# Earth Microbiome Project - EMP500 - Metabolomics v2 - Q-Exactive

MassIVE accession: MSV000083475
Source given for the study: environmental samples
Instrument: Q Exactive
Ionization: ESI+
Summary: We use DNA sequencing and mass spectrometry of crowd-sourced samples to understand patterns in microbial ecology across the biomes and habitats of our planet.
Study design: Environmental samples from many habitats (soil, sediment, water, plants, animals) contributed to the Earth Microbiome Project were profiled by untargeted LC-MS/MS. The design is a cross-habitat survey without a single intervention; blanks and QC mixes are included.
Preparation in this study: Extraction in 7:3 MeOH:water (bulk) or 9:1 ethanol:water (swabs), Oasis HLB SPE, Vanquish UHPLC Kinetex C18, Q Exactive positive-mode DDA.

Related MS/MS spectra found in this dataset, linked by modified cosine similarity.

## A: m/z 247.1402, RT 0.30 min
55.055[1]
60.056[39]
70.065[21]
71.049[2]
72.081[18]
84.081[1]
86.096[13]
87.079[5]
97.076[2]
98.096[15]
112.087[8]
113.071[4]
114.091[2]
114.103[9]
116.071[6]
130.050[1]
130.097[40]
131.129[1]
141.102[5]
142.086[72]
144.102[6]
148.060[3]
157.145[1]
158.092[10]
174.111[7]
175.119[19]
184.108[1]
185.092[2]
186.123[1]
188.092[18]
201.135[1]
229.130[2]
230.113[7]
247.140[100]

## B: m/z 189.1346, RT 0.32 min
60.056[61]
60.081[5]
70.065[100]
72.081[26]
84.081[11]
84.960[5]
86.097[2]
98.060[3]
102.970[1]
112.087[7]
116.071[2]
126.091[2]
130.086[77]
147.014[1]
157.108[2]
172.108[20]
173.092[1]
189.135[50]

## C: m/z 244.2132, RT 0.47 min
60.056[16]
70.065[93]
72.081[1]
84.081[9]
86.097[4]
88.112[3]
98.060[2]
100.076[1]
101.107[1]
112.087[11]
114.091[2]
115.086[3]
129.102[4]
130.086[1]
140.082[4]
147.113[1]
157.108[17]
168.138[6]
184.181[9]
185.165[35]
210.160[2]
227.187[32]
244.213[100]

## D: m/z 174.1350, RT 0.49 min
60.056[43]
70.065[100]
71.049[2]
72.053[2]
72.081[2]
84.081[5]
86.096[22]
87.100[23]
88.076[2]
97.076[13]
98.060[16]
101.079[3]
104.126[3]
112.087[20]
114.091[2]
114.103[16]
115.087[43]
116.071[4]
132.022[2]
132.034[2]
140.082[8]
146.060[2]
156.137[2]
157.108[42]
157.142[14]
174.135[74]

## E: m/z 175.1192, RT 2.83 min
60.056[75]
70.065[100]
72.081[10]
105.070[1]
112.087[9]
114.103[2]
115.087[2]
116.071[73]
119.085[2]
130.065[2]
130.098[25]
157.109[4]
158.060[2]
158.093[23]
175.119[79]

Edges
B vs E: delta m/z 14.015, +CH2
A vs E: delta m/z 72.021, +C3H4O2
E vs D: delta m/z 0.984, +O -HN
C vs D: delta m/z 70.078, +C5H10

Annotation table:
B: Level 3: C7H16N4O2 | [M+H]+ | Arginine methyl ester or isomer | COC(=O)C(N)CCCN=C(N)N
E: Fragments: 116.071 C5H10NO2+, 70.065 C4H8N+. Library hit: Arginine; C6H14N4O2; [M+H]+; N=C(N)NCCCC(N)C(=O)O.
A: Assigned ions: 142.086 C7H12NO2+, 130.097 C5H12N3O+. Likely formula C9H18N4O4 ([M+H]+, ion C9H19N4O4+).
D: Main product ions: 157.108 C6H13N4O+, 115.087 C5H11N2O+, 114.103 C5H12N3+, 112.087 C5H10N3+, 97.076 C5H9N2+, 70.065 C4H8N+. Level 3: related to the [M+H]+ ion of Arginine, N=C(N)NCCCC(N)C(=O)O, with +HN -O (-0.9840 Da). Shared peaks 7, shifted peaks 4. Formula C6H15N5O, [M+H]+. Treat the relationship as a lead only.
C: Peaks explained: 185.165 C10H21N2O+, 70.065 C4H8N+. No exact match. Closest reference: 2-(2-amino-5-carbamimidamidopentanamido)-3-methylpentanoic acid, CCC(C)C(NC(=O)C(N)CCCN=C(N)N)C(=O)O ([M+H]+ 288.2030), shifted by -43.9898 (-CO2). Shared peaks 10, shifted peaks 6. So [M+H]+ of C11H25N5O. The scaffold is a hypothesis.
